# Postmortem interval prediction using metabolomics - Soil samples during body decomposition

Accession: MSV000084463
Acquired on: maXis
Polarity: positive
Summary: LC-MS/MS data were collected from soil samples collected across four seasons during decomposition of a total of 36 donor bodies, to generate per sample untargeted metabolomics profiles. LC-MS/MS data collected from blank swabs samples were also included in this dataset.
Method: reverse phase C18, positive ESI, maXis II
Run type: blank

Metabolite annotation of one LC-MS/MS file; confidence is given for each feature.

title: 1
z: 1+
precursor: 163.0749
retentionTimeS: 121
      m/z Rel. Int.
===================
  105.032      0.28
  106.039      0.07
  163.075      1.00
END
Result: Composition C10H11O2+; not identified further.
Possible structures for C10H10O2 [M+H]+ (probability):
Benzoylacetone, CC(=O)CC(=O)c1ccccc1, p=0.24
Allyl benzoate, C=CCOC(=O)c1ccccc1, p=0.18
something else, p=0.58

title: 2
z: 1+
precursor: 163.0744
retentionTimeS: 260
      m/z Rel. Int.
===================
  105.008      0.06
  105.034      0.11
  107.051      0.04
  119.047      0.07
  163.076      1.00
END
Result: Fragments: 119.047 C8H7O+, 107.051 C7H7O+, 105.034 C7H5O+. C10H11O2+; most likely C10H10O2 as [M+H]+. No structure assigned.
Possible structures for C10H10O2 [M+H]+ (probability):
3-(4-hydroxyphenyl)but-3-enal, C=C(CC=O)c1ccc(O)cc1, p=0.28
2-(4H-pyran-3-yl)-4H-pyran, C1=COC(C2=COC=CC2)=CC1, p=0.08
Benzoylacetone, CC(=O)CC(=O)c1ccccc1, p=0.08
Allyl benzoate, C=CCOC(=O)c1ccccc1, p=0.06
something else, p=0.50

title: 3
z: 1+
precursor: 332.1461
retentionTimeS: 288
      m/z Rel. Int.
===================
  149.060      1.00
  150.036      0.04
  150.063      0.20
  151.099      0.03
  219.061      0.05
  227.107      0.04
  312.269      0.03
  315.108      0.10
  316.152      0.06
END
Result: [M+NH4]+ of C18H18O5: Diethylene glycol dibenzoate, O=C(OCCOCCOC(=O)c1ccccc1)c1ccccc1. Likely class: Benzene and substituted derivatives.
Possible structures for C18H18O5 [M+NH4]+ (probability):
Diethylene glycol dibenzoate, O=C(OCCOCCOC(=O)c1ccccc1)c1ccccc1, p=0.94
something else, p=0.06

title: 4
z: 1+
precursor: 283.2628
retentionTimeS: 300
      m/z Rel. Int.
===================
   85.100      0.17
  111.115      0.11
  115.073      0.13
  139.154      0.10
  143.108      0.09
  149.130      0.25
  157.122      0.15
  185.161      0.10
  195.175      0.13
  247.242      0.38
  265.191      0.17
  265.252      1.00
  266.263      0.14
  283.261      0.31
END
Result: Composition C18H35O2+; not identified further.

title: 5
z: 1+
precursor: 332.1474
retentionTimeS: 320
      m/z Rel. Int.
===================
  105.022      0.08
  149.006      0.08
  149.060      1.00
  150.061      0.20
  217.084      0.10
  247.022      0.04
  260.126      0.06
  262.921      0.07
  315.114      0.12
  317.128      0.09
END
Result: Peaks explained: 260.126 C15H18NO3+, 217.084 C13H13O3+, 149.060 C9H9O2+. Composition C18H22NO5+; not identified further.

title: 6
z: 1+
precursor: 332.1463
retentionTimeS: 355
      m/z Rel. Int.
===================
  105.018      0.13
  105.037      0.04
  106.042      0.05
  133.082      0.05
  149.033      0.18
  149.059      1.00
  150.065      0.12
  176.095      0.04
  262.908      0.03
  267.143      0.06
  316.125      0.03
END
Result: Main product ions: 149.059 C9H9O2+, 105.018 C3H5O4+. Composition C18H22NO5+; not identified further.
Possible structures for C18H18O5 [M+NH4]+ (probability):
Diethylene glycol dibenzoate, O=C(OCCOCCOC(=O)c1ccccc1)c1ccccc1, p=0.30
something else, p=0.70

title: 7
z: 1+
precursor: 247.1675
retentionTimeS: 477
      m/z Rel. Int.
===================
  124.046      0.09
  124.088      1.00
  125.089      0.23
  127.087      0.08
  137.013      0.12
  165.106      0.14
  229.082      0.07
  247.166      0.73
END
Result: Composition C12H19N6+; not identified further.

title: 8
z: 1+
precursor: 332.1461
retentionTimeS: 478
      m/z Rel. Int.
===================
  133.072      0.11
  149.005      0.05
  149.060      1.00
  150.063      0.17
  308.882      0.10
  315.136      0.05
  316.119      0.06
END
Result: Fragment formulas: 316.119 C17H18NO5+, 149.060 C9H9O2+. Composition C18H22NO5+; not identified further.
